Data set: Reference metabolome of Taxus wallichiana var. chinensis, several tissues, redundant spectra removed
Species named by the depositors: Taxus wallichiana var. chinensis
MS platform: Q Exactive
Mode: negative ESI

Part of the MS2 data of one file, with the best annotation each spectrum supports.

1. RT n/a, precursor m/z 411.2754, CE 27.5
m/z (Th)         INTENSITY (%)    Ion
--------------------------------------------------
59.0140          3
63.9646          3
81.0343          4
83.0502          6                C5H7O-
93.0345          80               C6H5O-
111.0451         35               C6H7O2-
132.0781         4
137.0244         100              C7H5O3-
155.0349         86               C7H7O4-
255.2320         33
411.2764         15               precursor
Which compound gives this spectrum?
Composition C23H39O6-; not identified further. Estimated probability 1.00.

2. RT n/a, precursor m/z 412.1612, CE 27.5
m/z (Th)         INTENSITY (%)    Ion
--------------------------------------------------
59.0138          35               C2H3O2-
61.9882          2
69.0346          2                C4H5O-
71.0137          17               C3H3O2-
72.9929          1
73.0293          1
85.0294          5                C4H5O2-
85.0657          2                C5H9O-
86.0611          18               C4H8NO-
87.0451          38               C4H7O2-
89.0243          14               C3H5O3-
95.0138          1
101.0244         9                C4H5O3-
113.0243         4                C5H5O3-
118.0662         5                C8H8N-
119.0502         42               C8H7O-
144.0458         12               C9H6NO-
162.0555         7                C9H8NO2-
163.0400         1
176.1079         1
188.1080         6                C12H14NO-
204.1028         4                C12H14NO2-
232.0980         16               C13H14NO3- loss of C6H12O6
250.1083         4                C13H16NO4- loss of C6H10O5
296.3502         1
352.2149         1
412.1614         100              precursor
Annotation?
Ion C19H26NO9-, likely [M-H]- of C19H27NO9; structure open. Estimated probability 0.98.

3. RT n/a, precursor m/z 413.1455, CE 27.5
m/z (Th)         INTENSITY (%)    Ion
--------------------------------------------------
59.0139          30               C2H3O2-
71.0138          18               C3H3O2-
73.0294          7                C3H5O2-
83.0137          2                C4H3O2-
85.0294          12               C4H5O2-
88.1165          1
89.0244          12               C3H5O3-
97.0295          2                C5H5O2-
101.0242         14               C4H5O3-
113.0245         9                C5H5O3-
113.0606         2                C6H9O2-
115.0400         35               C5H7O3-
119.0347         2                C4H7O4-
123.0451         2                C7H7O2-
125.0246         1                C6H5O3-
137.0605         2                C8H9O2-
174.0164         7                C6H6O6-•
192.0778         1
218.0587         2
219.0658         2                C12H11O4- loss of C7H14O6
233.0823         2                C13H13O4- loss of C6H12O6
242.9910         1
251.0925         17               C13H15O5- loss of C6H10O5
369.1547         1                C18H25O8- loss of CO2
413.1450         100              precursor
What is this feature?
Ion C19H25O10-, likely [M-H]- of C19H26O10; structure open. Estimated probability 0.98.

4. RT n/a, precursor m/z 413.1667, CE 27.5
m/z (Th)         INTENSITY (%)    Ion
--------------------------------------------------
59.0139          100              C2H3O2-
71.0138          66               C3H3O2-
73.0295          42               C3H5O2-
83.0137          5                C4H3O2-
85.0295          33               C4H5O2-
87.0449          3
89.0244          56               C3H5O3-
96.9603          4
98.9084          3
101.0244         66               C4H5O3-
103.0404         28               C4H7O3-
113.0246         41               C5H5O3-
117.0558         39               C5H9O3-
119.0351         20               C4H7O4-
133.0507         23               C5H9O4-
143.0345         3
151.0612         31               C5H11O5-
153.0193         5                C7H5O4-
161.0452         7                C6H9O5-
175.0402         4
175.0615         10               C7H11O5-
219.8999         3
242.0473         3
295.1037         84               C11H19O9- loss of C5H10O3
297.1192         5                C11H21O9- loss of C5H8O3
313.1140         15               C11H21O10- loss of C5H8O2
355.1247         37               C13H23O11- loss of C3H6O
413.1666         32               precursor
What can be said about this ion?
Ion C16H29O12-, likely [M-H]- of C16H30O12; structure open. Estimated probability 0.96.

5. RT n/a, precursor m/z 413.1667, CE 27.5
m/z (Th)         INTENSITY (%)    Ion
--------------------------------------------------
59.0139          100              C2H3O2-
71.0138          66               C3H3O2-
73.0295          42               C3H5O2-
83.0137          5                C4H3O2-
85.0295          33               C4H5O2-
87.0449          3
89.0244          56               C3H5O3-
96.9603          4
98.9084          3
101.0244         66               C4H5O3-
103.0404         28               C4H7O3-
113.0246         41               C5H5O3-
117.0558         39               C5H9O3-
119.0351         20               C4H7O4-
133.0507         23               C5H9O4-
143.0345         3
151.0612         31               C5H11O5-
153.0193         5                C7H5O4-
161.0452         7                C6H9O5-
175.0402         4
175.0615         10               C7H11O5-
219.8999         3
242.0473         3
295.1037         84               C11H19O9- loss of C5H10O3
297.1192         5                C11H21O9- loss of C5H8O3
313.1140         15               C11H21O10- loss of C5H8O2
355.1247         37               C13H23O11- loss of C3H6O
413.1666         32               precursor
Best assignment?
Ion C16H29O12-, likely [M-H]- of C16H30O12; structure open. Estimated probability 0.96.

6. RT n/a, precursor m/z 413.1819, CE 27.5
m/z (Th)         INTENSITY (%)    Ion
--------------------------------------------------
57.0345          1                C3H5O-
59.0137          2                C2H3O2-
71.0139          1                C3H3O2-
73.0294          5                C3H5O2-
85.0294          3                C4H5O2-
87.0081          1                C3H3O3-
99.0451          1                C5H7O2-
119.0868         2                C9H11-
121.1021         7                C9H13-
137.0607         4                C8H9O2-
137.0970         3                C9H13O-
139.1129         8                C9H15O-
149.0604         1                C9H9O2-
149.0963         1
153.0554         1                C8H9O3-
163.0398         1                C9H7O3-
165.0557         1                C9H9O3-
187.0769         1                C12H11O2-
209.0820         1                C11H13O4-
211.0987         6                C11H15O4-
243.1030         4
261.1131         1                C15H17O4- loss of C5H12O5
268.0920         1
271.0976         4
273.1136         1
301.1074         5                C17H17O5- loss of C3H12O4
319.1190         19               C17H19O6- loss of C3H10O3
337.1276         1
355.1420         2
413.1819         100              precursor
Best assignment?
Composition C20H29O9-; not identified further. Estimated probability 0.99.

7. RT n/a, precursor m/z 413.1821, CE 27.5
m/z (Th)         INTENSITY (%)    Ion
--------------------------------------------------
59.0138          89               C2H3O2-
71.0138          38               C3H3O2-
72.9931          63               C2HO3-
73.0294          5                C3H5O2-
83.0140          2
85.0294          6                C4H5O2-
87.0088          5                C3H3O3-
89.0243          35               C3H5O3-
97.0300          3
99.0088          17               C4H3O3-
101.0243         14               C4H5O3-
101.0608         9                C5H9O2-
111.0449         4
113.0242         13               C5H5O3-
115.0765         12               C6H11O2-
117.0194         25               C4H5O4-
119.0348         10               C4H7O4-
125.0243         5                C6H5O3-
130.9986         3
137.0972         12               C9H13O-
147.0439         3
151.1117         3
153.0193         10               C7H5O4-
161.0457         4
167.1077         4
174.0175         5
197.7928         2
205.0871         3
207.1392         21               C13H19O2-
239.1297         5                C13H19O4- loss of C7H10O5
251.1283         3
261.1497         5                C16H21O3- loss of C4H8O6
323.1503         31               C17H23O6- loss of C3H6O3
335.1505         100              C18H23O6- loss of C2H6O3
353.1610         25               C18H25O7- loss of C2H4O2
413.1862         20               precursor
Identity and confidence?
Composition C20H29O9-; not identified further. Estimated probability 0.97.

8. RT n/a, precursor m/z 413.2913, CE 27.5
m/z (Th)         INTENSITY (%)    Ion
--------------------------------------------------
59.0139          100              C2H3O2-
88.9782          1
168.1480         1
316.7477         1
Identity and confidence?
Ion C23H41O6-, likely [M-H]- of C23H42O6; structure open. Estimated probability 0.91.

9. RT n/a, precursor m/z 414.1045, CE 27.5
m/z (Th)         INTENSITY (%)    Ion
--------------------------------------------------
71.0137          6                C3H3O2-
93.0344          3
115.0036         12               C4H3O4-
118.0299         4
136.0405         100              C7H6NO2-
137.0250         5                C7H5O3-
146.0612         2
164.0716         7                C9H10NO2-
208.0617         14               C10H10NO4-
252.0517         8                C11H10NO6- loss of C6H10O5
396.0954         1
414.1045         48               precursor
What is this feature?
Ion C17H20NO11-, likely [M-H]- of C17H21NO11; structure open. Likely class: Carboxylic acids and derivatives. Estimated probability 1.00.
Chance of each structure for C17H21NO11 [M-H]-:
0.22 O=C(O)CC(NC(=O)c1ccccc1OC1OC(CO)C(O)C(O)C1O)C(=O)O (in silico)
0.78 other

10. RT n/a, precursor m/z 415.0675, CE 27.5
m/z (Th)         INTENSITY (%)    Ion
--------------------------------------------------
59.0138          6                C2H3O2-
71.0138          6                C3H3O2-
83.0140          5                C4H3O2-
96.9930          5                C4HO3-
101.0244         5                C4H5O3-
109.0294         17               C6H5O2-
111.0087         5                C5H3O3-
121.0294         5                C7H5O2-
123.0452         15               C7H7O2-
124.9880         48
125.0242         6                C6H5O3-
135.0453         5                C8H7O2-
137.0244         22               C7H5O3-
139.0036         10
141.0190         6                C6H5O4-
149.0245         12               C8H5O3-
151.0401         9                C8H7O3-
161.0243         9                C9H5O3-
163.0037         5
163.0400         8                C9H7O3-
165.0196         7                C8H5O4-
175.0398         6                C10H7O3-
177.0193         14               C9H5O4-
179.0350         7                C9H7O4-
181.0145         5                C8H5O5-
181.0872         22
189.0194         5
191.0357         10               C10H7O4-
203.0350         5                C11H7O4-
205.0508         9                C11H9O4-
219.0296         8                C11H7O5- loss of C9H8O5
263.0203         7                C12H7O7- loss of C8H8O3
341.0886         10
343.0828         5                C18H15O7- loss of C2O3
371.0769         7                C19H15O8- loss of CO2
415.0677         100              precursor
Best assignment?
Ion C20H15O10-, likely [M-H]- of C20H16O10; structure open. Estimated probability 0.97.

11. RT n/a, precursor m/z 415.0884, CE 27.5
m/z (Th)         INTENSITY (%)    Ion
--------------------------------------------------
75.0087          26               C2H3O3-
93.0343          4
99.0086          1
111.0088         1
112.9854         2
121.0293         5                C7H5O2-
123.0446         1
133.0294         10               C8H5O2-
149.0239         4                C8H5O3-
151.0401         9                C8H7O3-
164.0471         2
169.0172         1
176.0114         26
177.0193         100              C9H5O4-
189.0191         1
194.0227         1
195.0299         27               C9H7O5-
253.0345         3
339.0720         56               C15H15O9- loss of C2H4O3
357.0827         7                C15H17O10- loss of C2H2O2
415.0872         80               precursor
Which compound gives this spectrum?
Ion C17H19O12-, likely [M-H]- of C17H20O12; structure open. Estimated probability 1.00.
Chance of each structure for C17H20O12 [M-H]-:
0.07 O=C(O)COC(=O)C=Cc1cc(O)c(O)c(OC2OC(CO)C(O)C(O)C2O)c1 (in silico)
0.03 O=C(O)COC(=O)C=Cc1cc(O)c(O)cc1OC1OC(CO)C(O)C(O)C1O (in silico)
0.90 other

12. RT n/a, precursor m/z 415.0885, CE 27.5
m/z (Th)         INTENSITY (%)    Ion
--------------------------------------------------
59.0139          2
60.9931          12               CHO3-
87.0086          1
88.9880          100              C2HO4-
117.0348         1
123.0445         1
145.0294         13               C9H5O2-
163.0391         1
181.0867         3
191.0707         1
209.0815         4                C11H13O4-
325.0938         7                C15H17O8- loss of C2H2O4
343.1414         4
371.1346         7
What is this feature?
Ion formula probably C17H19O12-. Estimated probability 0.51.

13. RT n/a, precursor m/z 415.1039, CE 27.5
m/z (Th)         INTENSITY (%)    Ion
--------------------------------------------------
59.0137          4
71.0141          1
87.0088          1
89.0245          1
93.0344          17               C6H5O-
111.0449         1
121.0295         32               C7H5O2-
137.0245         28               C7H5O3-
155.0349         7                C7H7O4-
173.0455         100              C7H9O5-
293.0664         15               C14H13O7- loss of C7H6O2
295.0825         36               C14H15O7- loss of C7H4O2
415.1058         7                precursor
Which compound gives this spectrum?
Ion C21H19O9-, likely [M-H]- of C21H20O9; structure open. Estimated probability 0.99.

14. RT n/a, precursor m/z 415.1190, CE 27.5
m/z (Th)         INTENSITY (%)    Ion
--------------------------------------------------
59.0137          2
101.0243         1
121.0293         10               C7H5O2-
147.0452         9                C9H7O2-
161.0244         2
247.0752         1
249.0551         5                C16H9O3- loss of C9H10O3
275.0714         11               C18H11O3- loss of C7H8O3
321.0930         1
339.1028         6                C23H15O3- loss of C2H4O3
350.0951         1
351.1039         4
353.1167         1
356.1062         2
357.1116         12
367.0981         21               C24H15O4- loss of CH4O2
369.1117         2
379.0521         1
379.0979         25               C25H15O4- loss of 2 H2O
385.1084         100              C24H17O5- loss of CH2O
397.1082         73               C25H17O5- loss of H2O
415.1198         7                precursor
Which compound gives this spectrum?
Ion C25H19O6-, likely [M-H]- of C25H20O6; structure open. Estimated probability 0.72.

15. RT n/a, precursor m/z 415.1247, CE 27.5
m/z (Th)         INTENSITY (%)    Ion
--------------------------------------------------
59.0138          7                C2H3O2-
71.0138          3
81.0344          5                C5H5O-
83.0137          1
83.0501          5                C5H7O-
89.0244          4
95.0502          1
97.0296          2
99.0454          2
101.0244         3
109.0291         1
113.0245         2
121.0292         5                C7H5O2-
123.0452         9                C7H7O2-
125.0244         32               C6H5O3-
125.0607         11               C7H9O2-
135.0451         1
137.0243         7                C7H5O3-
155.0348         1
167.0349         100              C8H7O4-
177.0190         1
179.0346         3
179.1075         3
189.0914         1
197.0456         16               C9H9O5-
209.0831         1
217.0506         3
253.0711         2
295.0823         72               C14H15O7- loss of C4H8O4
325.0930         17               C15H17O8- loss of C3H6O3
379.1037         1
397.1129         2
415.1253         16               precursor
Which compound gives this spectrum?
Ion C18H23O11-, likely [M-H]- of C18H24O11; structure open. Estimated probability 0.96.

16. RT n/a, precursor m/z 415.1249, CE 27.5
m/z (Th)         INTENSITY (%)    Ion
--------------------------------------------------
57.0346          1
59.0138          5                C2H3O2-
71.0139          1
83.0502          1
89.0246          5                C3H5O3-
101.0244         2
123.0450         2
125.0244         100              C6H5O3-
125.0607         17               C7H9O2-
149.0245         7                C8H5O3-
153.0562         4
181.0872         4                C10H13O3-
235.1335         1
253.0717         47               C12H13O6- loss of C6H10O5
253.1435         1
297.1180         2
415.1199         10
Which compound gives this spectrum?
Ion C18H23O11-, likely [M-H]- of C18H24O11; structure open. Estimated probability 0.97.

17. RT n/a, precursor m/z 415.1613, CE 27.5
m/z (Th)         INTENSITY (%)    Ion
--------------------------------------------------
59.0139          38               C2H3O2-
71.0139          18               C3H3O2-
73.0295          11               C3H5O2-
83.0138          6                C4H3O2-
85.0294          13               C4H5O2-
87.0087          1
89.0244          8                C3H5O3-
95.0134          1
99.0087          2                C4H3O3-
101.0244         27               C4H5O3-
103.0399         2                C4H7O3-
106.8808         1
113.0243         10               C5H5O3-
123.0459         1
153.0557         2                C8H9O3-
167.0708         8                C9H11O3-
181.8802         1
194.0949         21               C11H14O3-•
195.1011         1
209.1184         36               C12H17O3-
235.0965         2
326.3403         2
371.1712         18               C18H27O8- loss of CO2
397.1518         15               C19H25O9- loss of H2O
415.1610         100              precursor
Annotation?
Ion C19H27O10-, likely [M-H]- of C19H28O10; structure open. Likely class: Fatty Acyls. Estimated probability 1.00.

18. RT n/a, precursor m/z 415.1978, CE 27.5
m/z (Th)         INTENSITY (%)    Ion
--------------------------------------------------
57.0345          2                C3H5O-
59.0137          2                C2H3O2-
72.9929          2                C2HO3-
73.0294          8                C3H5O2-
85.0297          2                C4H5O2-
99.0452          3                C5H7O2-
111.0450         3                C6H7O2-
113.0246         6                C5H5O3-
114.0323         2
123.0455         2                C7H7O2-
125.0600         2                C7H9O2-
127.0400         8                C6H7O3-
137.0606         3                C8H9O2-
139.0405         2                C7H7O3-
139.0766         5                C8H11O2-
141.0557         3                C7H9O3-
149.0972         2                C10H13O-
151.0767         5                C9H11O2-
165.0918         5                C10H13O2-
167.0715         5                C9H11O3-
171.0818         2                C12H11O-
177.0923         2                C11H13O2-
189.0923         12               C12H13O2-
193.0876         3                C11H13O3-
195.1034         3                C11H15O3-
205.0874         5                C12H13O3-
223.0972         2                C12H15O4- loss of C8H16O5
233.1187         2                C14H17O3- loss of C6H14O6
241.1079         2                C12H17O5- loss of C8H14O4
247.1332         2                C15H19O3- loss of C5H12O6
267.1243         7                C14H19O5- loss of C6H12O4
305.1401         3                C17H21O5- loss of C3H10O4
341.1610         14               C17H25O7- loss of C3H6O2
367.1760         6                C19H27O7- loss of CH4O2
371.1721         2                C18H27O8- loss of C2H4O
415.1978         100              precursor
Which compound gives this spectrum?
Ion formula probably C20H31O9-. Estimated probability 0.84.
